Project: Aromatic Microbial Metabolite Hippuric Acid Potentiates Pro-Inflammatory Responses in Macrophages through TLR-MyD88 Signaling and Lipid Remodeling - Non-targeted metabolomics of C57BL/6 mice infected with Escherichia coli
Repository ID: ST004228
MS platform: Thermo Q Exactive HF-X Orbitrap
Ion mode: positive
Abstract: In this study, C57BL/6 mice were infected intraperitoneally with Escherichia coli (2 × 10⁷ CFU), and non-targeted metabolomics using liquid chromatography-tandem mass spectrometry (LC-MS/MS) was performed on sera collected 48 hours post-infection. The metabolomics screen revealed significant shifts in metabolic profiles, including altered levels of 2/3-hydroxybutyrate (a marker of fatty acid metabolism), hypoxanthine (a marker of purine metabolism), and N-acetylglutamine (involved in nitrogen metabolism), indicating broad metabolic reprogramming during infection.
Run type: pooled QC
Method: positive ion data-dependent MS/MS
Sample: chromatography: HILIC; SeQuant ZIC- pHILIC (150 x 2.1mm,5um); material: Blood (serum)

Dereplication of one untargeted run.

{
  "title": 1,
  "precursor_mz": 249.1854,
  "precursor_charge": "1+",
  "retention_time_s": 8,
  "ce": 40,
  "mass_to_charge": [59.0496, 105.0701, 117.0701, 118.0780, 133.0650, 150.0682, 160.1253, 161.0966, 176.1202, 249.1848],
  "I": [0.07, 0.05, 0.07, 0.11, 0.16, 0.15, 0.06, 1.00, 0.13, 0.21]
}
Ion formula C16H25O2+; adduct and structure open. Likely class: Organooxygen compounds.
Annotated peaks: 59.0496 C3H7O+ | 105.0701 C8H9+ | 117.0701 C9H9+ | 118.0780 C9H10+• | 133.0650 C9H9O+ | 150.0682 C9H10O2+• | 161.0966 C11H13O+ | 176.1202 C12H16O+• | 249.1848 precursor

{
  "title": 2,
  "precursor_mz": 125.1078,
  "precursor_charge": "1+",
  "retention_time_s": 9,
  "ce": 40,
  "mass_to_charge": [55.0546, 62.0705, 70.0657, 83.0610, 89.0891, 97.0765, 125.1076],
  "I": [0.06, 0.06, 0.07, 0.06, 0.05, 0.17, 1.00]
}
Ion formula C7H13N2+; adduct and structure open.
Annotated peaks: 55.0546 C4H7+ | 70.0657 C4H8N+ | 83.0610 C4H7N2+ | 97.0765 C5H9N2+ | 125.1076 precursor

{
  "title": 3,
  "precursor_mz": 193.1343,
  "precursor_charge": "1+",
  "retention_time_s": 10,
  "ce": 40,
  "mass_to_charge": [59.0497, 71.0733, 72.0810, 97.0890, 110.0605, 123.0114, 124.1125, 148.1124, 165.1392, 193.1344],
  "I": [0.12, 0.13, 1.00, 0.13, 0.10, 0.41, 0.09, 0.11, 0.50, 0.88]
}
Ion formula C11H17N2O+; adduct and structure open.
Annotated peaks: 59.0497 C3H7O+ | 72.0810 C4H10N+ | 110.0605 C6H8NO+ | 124.1125 C8H14N+ | 148.1124 C10H14N+ | 165.1392 C10H17N2+ | 193.1344 precursor

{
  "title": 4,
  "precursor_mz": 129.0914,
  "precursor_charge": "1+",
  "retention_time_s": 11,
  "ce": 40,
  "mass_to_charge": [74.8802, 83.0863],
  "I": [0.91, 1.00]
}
Ion formula C7H13O2+; adduct and structure open. This ion alone may not settle the call.
Annotated peaks: 83.0863 C6H11+

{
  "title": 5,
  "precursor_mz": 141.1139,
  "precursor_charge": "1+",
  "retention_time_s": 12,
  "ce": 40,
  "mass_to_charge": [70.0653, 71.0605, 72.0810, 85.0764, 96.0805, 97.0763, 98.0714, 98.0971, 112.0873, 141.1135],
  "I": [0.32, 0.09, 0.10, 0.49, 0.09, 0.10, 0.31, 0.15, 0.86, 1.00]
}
Ion C6H13N4+, likely [M+H]+ of C6H12N4; structure open. Likely class: Diazinanes.
Annotated peaks: 70.0653 C4H8N+ | 71.0605 C3H7N2+ | 72.0810 C4H10N+ | 85.0764 C4H9N2+ | 97.0763 C5H9N2+ | 98.0714 C4H8N3+ | 112.0873 C5H10N3+ | 141.1135 precursor
Ranked candidates for C6H12N4 [M+H]+: Methenamine, C1N2CN3CN1CN(C2)C3 30% | 1,3,5,7-tetrazatricyclo[5.1.1.13,5]decane, C1N2CN1CN1CN(C1)C2 7% | 1,2,3,4,5,6,7,8-octahydropyrazino[2,3-b]pyrazine, C1CNC2=C(N1)NCCN2 6% | not listed 57%

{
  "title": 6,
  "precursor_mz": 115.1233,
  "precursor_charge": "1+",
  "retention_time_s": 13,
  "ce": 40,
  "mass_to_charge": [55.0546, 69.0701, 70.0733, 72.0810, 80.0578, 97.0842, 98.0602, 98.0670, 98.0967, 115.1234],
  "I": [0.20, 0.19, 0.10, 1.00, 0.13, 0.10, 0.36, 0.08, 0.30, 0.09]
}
Ion formula C6H15N2+; adduct and structure open.
Annotated peaks: 55.0546 C4H7+ | 69.0701 C5H9+ | 72.0810 C4H10N+ | 98.0967 C6H12N+ | 115.1234 precursor

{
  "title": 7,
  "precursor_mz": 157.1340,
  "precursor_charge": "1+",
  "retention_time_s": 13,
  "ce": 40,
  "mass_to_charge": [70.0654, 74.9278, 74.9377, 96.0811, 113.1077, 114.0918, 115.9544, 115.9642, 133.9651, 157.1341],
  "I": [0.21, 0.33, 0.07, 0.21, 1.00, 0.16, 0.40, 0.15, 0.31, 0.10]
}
Ion formula C8H17N2O+; adduct and structure open.
Annotated peaks: 70.0654 C4H8N+ | 96.0811 C6H10N+ | 113.1077 C6H13N2+ | 114.0918 C6H12NO+ | 157.1341 precursor

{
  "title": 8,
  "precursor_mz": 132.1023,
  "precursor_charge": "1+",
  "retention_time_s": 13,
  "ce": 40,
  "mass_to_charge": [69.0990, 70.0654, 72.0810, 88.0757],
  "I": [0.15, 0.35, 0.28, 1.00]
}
Ion formula C6H14NO2+; adduct and structure open.
Annotated peaks: 70.0654 C4H8N+ | 72.0810 C4H10N+ | 88.0757 C4H10NO+

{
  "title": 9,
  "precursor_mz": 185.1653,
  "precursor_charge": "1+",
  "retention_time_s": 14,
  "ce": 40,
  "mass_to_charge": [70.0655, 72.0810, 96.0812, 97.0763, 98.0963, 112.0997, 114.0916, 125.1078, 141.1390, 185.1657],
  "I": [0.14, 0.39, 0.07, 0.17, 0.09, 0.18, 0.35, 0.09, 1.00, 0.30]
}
Ion formula C10H21N2O+; adduct and structure open.
Annotated peaks: 70.0655 C4H8N+ | 72.0810 C4H10N+ | 96.0812 C6H10N+ | 97.0763 C5H9N2+ | 98.0963 C6H12N+ | 114.0916 C6H12NO+ | 125.1078 C7H13N2+ | 141.1390 C8H17N2+ | 185.1657 precursor

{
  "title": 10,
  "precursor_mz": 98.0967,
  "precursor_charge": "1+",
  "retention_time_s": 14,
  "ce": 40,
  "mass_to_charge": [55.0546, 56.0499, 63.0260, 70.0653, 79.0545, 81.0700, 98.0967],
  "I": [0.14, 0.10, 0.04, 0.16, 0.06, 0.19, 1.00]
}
Ion formula C6H12N+; adduct and structure open.
Annotated peaks: 55.0546 C4H7+ | 56.0499 C3H6N+ | 70.0653 C4H8N+ | 81.0700 C6H9+ | 98.0967 precursor

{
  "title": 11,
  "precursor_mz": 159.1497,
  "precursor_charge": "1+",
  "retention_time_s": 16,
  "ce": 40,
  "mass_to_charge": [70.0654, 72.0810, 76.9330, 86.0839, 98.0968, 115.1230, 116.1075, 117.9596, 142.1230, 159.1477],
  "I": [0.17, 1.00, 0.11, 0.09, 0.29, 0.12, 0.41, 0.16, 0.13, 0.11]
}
Ion C8H19N2O+, likely [M+H]+ of C8H18N2O; structure open.
Annotated peaks: 70.0654 C4H8N+ | 72.0810 C4H10N+ | 98.0968 C6H12N+ | 115.1230 C6H15N2+ | 116.1075 C6H14NO+ | 142.1230 C8H16NO+

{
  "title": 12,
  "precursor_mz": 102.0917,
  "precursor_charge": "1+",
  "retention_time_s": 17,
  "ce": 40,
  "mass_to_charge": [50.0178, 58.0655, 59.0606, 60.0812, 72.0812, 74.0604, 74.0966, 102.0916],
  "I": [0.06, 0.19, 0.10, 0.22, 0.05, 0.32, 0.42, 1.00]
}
Ion formula C5H12NO+; adduct and structure open.
Annotated peaks: 58.0655 C3H8N+ | 60.0812 C3H10N+ | 72.0812 C4H10N+ | 74.0604 C3H8NO+ | 74.0966 C4H12N+ | 102.0916 precursor

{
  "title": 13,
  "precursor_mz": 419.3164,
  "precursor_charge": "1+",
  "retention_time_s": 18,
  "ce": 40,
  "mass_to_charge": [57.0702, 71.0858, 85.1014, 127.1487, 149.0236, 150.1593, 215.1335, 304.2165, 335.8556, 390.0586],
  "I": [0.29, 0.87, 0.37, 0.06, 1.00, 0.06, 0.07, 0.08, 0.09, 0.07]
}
Ion formula C26H43O4+; adduct and structure open. Likely class: Benzene and substituted derivatives.
Annotated peaks: 57.0702 C4H9+ | 71.0858 C5H11+ | 85.1014 C6H13+ | 127.1487 C9H19+ | 149.0236 C8H5O3+

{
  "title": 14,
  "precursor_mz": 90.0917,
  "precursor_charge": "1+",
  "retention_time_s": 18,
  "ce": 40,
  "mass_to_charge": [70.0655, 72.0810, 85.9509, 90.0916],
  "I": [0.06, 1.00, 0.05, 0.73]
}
Ion C4H12NO+, likely [M+H]+ of C4H11NO; structure open.
Annotated peaks: 72.0810 C4H10N+ | 90.0916 precursor
Ranked candidates for C4H11NO [M+H]+: Dimethylethanolamine, CN(C)CCO 41% | 2-(ethylamino)ethanol, CCNCCO 9% | N-methylpropan-1-amine oxide, CCC[NH+](C)[O-] 6% | not listed 44%

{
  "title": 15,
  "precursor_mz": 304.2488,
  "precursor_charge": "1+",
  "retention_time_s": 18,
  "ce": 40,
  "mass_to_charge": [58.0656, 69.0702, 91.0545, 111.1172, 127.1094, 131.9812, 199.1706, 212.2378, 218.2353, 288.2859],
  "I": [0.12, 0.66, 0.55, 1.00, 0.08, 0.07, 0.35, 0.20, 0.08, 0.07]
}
Ion formula C16H34NO4+; adduct and structure open.
Annotated peaks: 69.0702 C5H9+ | 91.0545 C7H7+ | 111.1172 C8H15+ | 199.1706 C12H23O2+ | 212.2378 C14H30N+

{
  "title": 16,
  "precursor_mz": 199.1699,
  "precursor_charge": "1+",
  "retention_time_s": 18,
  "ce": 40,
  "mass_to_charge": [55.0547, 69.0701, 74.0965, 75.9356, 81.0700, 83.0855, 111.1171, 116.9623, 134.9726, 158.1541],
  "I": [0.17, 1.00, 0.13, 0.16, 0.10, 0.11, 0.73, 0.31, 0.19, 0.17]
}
Ion formula C12H23O2+; adduct and structure open.
Annotated peaks: 55.0547 C4H7+ | 69.0701 C5H9+ | 81.0700 C6H9+ | 83.0855 C6H11+ | 111.1171 C8H15+

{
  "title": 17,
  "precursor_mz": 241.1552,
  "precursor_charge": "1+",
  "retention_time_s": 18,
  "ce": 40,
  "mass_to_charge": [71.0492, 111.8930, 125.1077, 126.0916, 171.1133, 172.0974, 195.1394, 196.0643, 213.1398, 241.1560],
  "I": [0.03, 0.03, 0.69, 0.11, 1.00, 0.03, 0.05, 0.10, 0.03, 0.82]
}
Ion formula C12H21N2O3+; adduct and structure open.
Annotated peaks: 125.1077 C7H13N2+ | 126.0916 C7H12NO+ | 171.1133 C8H15N2O2+ | 241.1560 precursor

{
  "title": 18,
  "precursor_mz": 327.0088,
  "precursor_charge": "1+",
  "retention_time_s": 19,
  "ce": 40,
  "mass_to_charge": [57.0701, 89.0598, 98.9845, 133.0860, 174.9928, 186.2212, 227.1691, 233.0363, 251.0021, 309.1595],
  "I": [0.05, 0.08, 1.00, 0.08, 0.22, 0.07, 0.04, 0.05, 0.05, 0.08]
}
Ion formula C9H19Cl3O4P+; adduct and structure open. Likely class: Organic phosphoric acids and derivatives.
Annotated peaks: 57.0701 C4H9+
Ranked candidates for C9H18Cl3O4P [M+H]+: Tris(1-chloro-2-propyl)phosphate, CC(CCl)OP(=O)(OC(C)CCl)OC(C)CCl 28% | bis(1-chloropropan-2-yl) 2-chloropropyl phosphate, CC(Cl)COP(=O)(OC(C)CCl)OC(C)CCl 5% | Tris(2-chloropropyl) phosphate, CC(Cl)COP(=O)(OCC(C)Cl)OCC(C)Cl 4% | not listed 63%

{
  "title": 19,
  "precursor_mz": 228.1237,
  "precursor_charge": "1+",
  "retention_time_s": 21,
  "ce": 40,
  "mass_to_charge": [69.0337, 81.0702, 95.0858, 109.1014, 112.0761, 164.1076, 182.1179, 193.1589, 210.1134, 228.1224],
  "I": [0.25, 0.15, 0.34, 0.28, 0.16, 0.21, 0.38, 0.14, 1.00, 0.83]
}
Ion formula C11H18NO4+; adduct and structure open.
Annotated peaks: 69.0337 C4H5O+ | 81.0702 C6H9+ | 95.0858 C7H11+ | 109.1014 C8H13+ | 112.0761 C6H10NO+ | 164.1076 C10H14NO+ | 182.1179 C10H16NO2+ | 210.1134 C11H16NO3+ | 228.1224 precursor

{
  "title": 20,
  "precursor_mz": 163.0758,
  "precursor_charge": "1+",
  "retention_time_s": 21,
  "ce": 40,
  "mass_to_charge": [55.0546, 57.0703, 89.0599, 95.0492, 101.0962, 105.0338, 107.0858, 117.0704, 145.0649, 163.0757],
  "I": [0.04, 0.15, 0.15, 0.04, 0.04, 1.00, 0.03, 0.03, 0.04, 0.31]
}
Ion formula C10H11O2+; adduct and structure open.
Annotated peaks: 105.0338 C7H5O+ | 145.0649 C10H9O+ | 163.0757 precursor
Ranked candidates for C10H10O2 [M+H]+: Benzoylacetone, CC(=O)CC(=O)c1ccccc1 48% | Allyl benzoate, C=CCOC(=O)c1ccccc1 10% | not listed 42%

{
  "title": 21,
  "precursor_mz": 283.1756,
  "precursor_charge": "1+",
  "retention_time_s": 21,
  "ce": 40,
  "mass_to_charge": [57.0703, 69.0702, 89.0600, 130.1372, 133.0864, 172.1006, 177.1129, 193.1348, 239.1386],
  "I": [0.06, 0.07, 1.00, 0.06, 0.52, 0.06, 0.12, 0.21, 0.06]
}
Hexaethylene glycol, OCCOCCOCCOCCOCCOCCO or a close isomer (C12H26O7, [M+H]+). Likely class: Organooxygen compounds.
Annotated peaks: 57.0703 C4H9+ | 69.0702 C5H9+ | 89.0600 C4H9O2+ | 133.0864 C6H13O3+ | 177.1129 C8H17O4+
Ranked candidates for C12H26O7 [M+H]+: Hexaethylene glycol, OCCOCCOCCOCCOCCOCCO 46% | not listed 54%

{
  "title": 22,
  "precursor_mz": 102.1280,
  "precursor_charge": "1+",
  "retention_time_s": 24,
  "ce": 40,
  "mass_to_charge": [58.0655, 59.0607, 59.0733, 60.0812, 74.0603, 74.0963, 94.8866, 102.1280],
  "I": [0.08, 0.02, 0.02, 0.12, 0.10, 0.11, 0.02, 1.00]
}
Ion formula C6H16N+; adduct and structure open. Likely class: Organonitrogen compounds.
Annotated peaks: 58.0655 C3H8N+ | 60.0812 C3H10N+ | 74.0963 C4H12N+ | 102.1280 precursor

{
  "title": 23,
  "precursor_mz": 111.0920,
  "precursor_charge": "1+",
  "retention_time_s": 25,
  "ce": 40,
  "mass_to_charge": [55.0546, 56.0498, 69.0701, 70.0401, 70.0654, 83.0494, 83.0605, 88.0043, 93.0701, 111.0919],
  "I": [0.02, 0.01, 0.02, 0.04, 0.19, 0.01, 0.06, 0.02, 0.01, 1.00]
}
Ion formula C6H11N2+; adduct and structure open.
Annotated peaks: 55.0546 C4H7+ | 56.0498 C3H6N+ | 69.0701 C5H9+ | 70.0654 C4H8N+ | 83.0605 C4H7N2+ | 111.0919 precursor

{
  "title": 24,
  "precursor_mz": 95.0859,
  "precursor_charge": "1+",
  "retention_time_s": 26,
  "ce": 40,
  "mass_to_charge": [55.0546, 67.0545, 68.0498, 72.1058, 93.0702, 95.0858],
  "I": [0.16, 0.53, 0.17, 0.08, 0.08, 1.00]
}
Ion formula C7H11+; adduct and structure open. Possibly formed in the source.
Annotated peaks: 55.0546 C4H7+ | 67.0545 C5H7+ | 95.0858 precursor

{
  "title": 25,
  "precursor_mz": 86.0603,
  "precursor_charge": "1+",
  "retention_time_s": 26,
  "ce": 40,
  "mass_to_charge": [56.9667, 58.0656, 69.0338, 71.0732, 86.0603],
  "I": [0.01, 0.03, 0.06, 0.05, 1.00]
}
Ion formula C4H8NO+; adduct and structure open. Possibly formed in the source.
Annotated peaks: 58.0656 C3H8N+ | 69.0338 C4H5O+ | 86.0603 precursor

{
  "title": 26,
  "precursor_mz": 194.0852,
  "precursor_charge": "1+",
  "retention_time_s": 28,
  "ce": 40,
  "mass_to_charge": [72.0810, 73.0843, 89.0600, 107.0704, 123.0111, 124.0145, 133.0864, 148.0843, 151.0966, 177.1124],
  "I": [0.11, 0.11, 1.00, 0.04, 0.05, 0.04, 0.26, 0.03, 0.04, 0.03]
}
Tentative composition C7H16NO3S+.
Annotated peaks: 72.0810 C4H10N+ | 89.0600 C4H9O2+ | 107.0704 C4H11O3+ | 123.0111 C3H7O3S+ | 133.0864 C6H13O3+

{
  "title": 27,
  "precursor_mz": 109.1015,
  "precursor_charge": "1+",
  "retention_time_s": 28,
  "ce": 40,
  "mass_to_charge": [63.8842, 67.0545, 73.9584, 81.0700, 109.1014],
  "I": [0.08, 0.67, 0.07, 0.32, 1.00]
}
Ion formula C8H13+; adduct and structure open.
Annotated peaks: 67.0545 C5H7+ | 81.0700 C6H9+ | 109.1014 precursor

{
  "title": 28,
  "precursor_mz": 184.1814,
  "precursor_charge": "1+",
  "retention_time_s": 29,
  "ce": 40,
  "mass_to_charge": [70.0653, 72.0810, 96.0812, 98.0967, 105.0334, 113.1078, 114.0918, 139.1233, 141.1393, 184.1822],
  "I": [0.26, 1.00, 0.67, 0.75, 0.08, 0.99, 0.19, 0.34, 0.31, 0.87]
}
Ion formula C10H22N3+; adduct and structure open.
Annotated peaks: 70.0653 C4H8N+ | 72.0810 C4H10N+ | 96.0812 C6H10N+ | 98.0967 C6H12N+ | 113.1078 C6H13N2+ | 139.1233 C8H15N2+ | 141.1393 C8H17N2+ | 184.1822 precursor
Ranked candidates for C10H21N3 [M+H]+: N'-(3,4,5,6-tetrahydro-2H-azepin-7-yl)butane-1,4-diamine, NCCCCNC1=NCCCCC1 17% | not listed 83%

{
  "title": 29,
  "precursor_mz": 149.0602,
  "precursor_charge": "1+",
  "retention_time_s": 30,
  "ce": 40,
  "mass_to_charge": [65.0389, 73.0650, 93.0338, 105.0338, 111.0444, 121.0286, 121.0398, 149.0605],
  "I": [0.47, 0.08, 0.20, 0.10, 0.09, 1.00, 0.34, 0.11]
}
Ion formula C9H9O2+; adduct and structure open.
Annotated peaks: 65.0389 C5H5+ | 93.0338 C6H5O+ | 105.0338 C7H5O+ | 111.0444 C6H7O2+ | 121.0286 C7H5O2+ | 149.0605 precursor
Ranked candidates for C9H10O3 [M+H-H2O]+: Ethyl salicylate, CCOC(=O)c1ccccc1O 20% | 2-Ethoxybenzoic acid, CCOc1ccccc1C(=O)O 3% | not listed 77%

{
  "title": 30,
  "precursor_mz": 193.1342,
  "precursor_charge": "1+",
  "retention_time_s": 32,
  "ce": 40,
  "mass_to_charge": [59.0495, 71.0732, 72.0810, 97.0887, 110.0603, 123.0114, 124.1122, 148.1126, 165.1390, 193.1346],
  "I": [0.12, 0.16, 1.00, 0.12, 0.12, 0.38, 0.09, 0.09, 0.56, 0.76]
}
Ion formula C11H17N2O+; adduct and structure open.
Annotated peaks: 59.0495 C3H7O+ | 72.0810 C4H10N+ | 110.0603 C6H8NO+ | 124.1122 C8H14N+ | 148.1126 C10H14N+ | 165.1390 C10H17N2+ | 193.1346 precursor

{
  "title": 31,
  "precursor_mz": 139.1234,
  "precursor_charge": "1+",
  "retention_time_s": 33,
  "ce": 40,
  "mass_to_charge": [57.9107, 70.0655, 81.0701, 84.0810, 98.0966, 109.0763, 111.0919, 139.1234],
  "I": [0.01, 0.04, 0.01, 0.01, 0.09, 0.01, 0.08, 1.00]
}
Ion formula C8H15N2+; adduct and structure open.
Annotated peaks: 70.0655 C4H8N+ | 81.0701 C6H9+ | 84.0810 C5H10N+ | 98.0966 C6H12N+ | 109.0763 C6H9N2+ | 111.0919 C6H11N2+ | 139.1234 precursor

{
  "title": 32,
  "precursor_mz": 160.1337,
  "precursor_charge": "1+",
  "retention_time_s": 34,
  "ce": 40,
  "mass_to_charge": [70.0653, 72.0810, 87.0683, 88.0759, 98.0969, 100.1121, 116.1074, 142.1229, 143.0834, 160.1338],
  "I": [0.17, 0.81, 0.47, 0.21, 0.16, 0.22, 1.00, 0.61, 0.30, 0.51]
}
Ion formula C8H18NO2+; adduct and structure open.
Annotated peaks: 70.0653 C4H8N+ | 72.0810 C4H10N+ | 88.0759 C4H10NO+ | 98.0969 C6H12N+ | 100.1121 C6H14N+ | 116.1074 C6H14NO+ | 142.1229 C8H16NO+ | 160.1338 precursor

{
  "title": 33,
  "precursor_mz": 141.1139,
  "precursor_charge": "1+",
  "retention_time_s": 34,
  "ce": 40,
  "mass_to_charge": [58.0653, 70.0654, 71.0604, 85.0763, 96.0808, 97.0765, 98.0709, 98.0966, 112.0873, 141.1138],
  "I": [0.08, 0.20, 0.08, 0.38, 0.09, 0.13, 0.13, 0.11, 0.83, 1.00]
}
Ion C6H13N4+, likely [M+H]+ of C6H12N4; structure open. Likely class: Diazinanes.
Annotated peaks: 58.0653 C3H8N+ | 70.0654 C4H8N+ | 71.0604 C3H7N2+ | 85.0763 C4H9N2+ | 97.0765 C5H9N2+ | 98.0709 C4H8N3+ | 112.0873 C5H10N3+ | 141.1138 precursor
Ranked candidates for C6H12N4 [M+H]+: Methenamine, C1N2CN3CN1CN(C2)C3 30% | 1,3,5,7-tetrazatricyclo[5.1.1.13,5]decane, C1N2CN1CN1CN(C1)C2 7% | 1,2,3,4,5,6,7,8-octahydropyrazino[2,3-b]pyrazine, C1CNC2=C(N1)NCCN2 6% | not listed 57%

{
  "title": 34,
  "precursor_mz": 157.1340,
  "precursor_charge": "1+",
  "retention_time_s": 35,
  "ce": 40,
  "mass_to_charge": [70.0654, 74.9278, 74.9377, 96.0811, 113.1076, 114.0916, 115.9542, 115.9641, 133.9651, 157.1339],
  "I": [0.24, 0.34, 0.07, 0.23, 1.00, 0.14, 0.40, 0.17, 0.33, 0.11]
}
Ion formula C8H17N2O+; adduct and structure open.
Annotated peaks: 70.0654 C4H8N+ | 96.0811 C6H10N+ | 113.1076 C6H13N2+ | 114.0916 C6H12NO+ | 157.1339 precursor

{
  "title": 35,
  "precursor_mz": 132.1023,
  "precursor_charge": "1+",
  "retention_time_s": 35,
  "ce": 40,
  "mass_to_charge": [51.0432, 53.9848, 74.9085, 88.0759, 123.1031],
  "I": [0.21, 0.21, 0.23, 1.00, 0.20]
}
Ion formula C6H14NO2+; adduct and structure open.
Annotated peaks: 88.0759 C4H10NO+

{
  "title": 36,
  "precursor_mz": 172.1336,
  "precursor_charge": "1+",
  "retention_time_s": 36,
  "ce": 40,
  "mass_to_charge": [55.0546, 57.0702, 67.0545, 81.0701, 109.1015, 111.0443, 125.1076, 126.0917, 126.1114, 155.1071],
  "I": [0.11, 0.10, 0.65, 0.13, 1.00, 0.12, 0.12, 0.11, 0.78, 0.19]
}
Ion formula C9H18NO2+; adduct and structure open.
Annotated peaks: 55.0546 C4H7+ | 57.0702 C4H9+ | 67.0545 C5H7+ | 81.0701 C6H9+ | 109.1015 C8H13+ | 155.1071 C9H15O2+

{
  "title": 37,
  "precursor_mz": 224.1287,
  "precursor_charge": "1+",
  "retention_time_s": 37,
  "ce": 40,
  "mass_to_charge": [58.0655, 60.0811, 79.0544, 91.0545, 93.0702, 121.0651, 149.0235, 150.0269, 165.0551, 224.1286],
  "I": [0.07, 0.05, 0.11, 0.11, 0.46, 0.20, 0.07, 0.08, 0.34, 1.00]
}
Ion formula C12H18NO3+; adduct and structure open.
Annotated peaks: 58.0655 C3H8N+ | 60.0811 C3H10N+ | 79.0544 C6H7+ | 91.0545 C7H7+ | 93.0702 C7H9+ | 121.0651 C8H9O+ | 165.0551 C9H9O3+ | 224.1286 precursor
Ranked candidates for C12H18NO3 [M]+: tyrosine betaine, C[N+](C)(C)C(Cc1ccc(O)cc1)C(=O)O 10% | C[N+](C)(C)CC(OC(=O)O)c1ccccc1 (in silico) 5% | not listed 85%

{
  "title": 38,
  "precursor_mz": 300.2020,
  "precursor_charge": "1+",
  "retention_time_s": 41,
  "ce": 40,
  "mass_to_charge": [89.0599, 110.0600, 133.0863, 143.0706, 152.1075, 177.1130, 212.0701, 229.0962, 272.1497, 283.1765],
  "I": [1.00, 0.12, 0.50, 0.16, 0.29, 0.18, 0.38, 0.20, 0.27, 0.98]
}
Ion formula C12H30NO7+; adduct and structure open. Likely class: Organooxygen compounds.
Annotated peaks: 89.0599 C4H9O2+ | 133.0863 C6H13O3+ | 143.0706 C7H11O3+ | 152.1075 C9H14NO+ | 283.1765 C12H27O7+
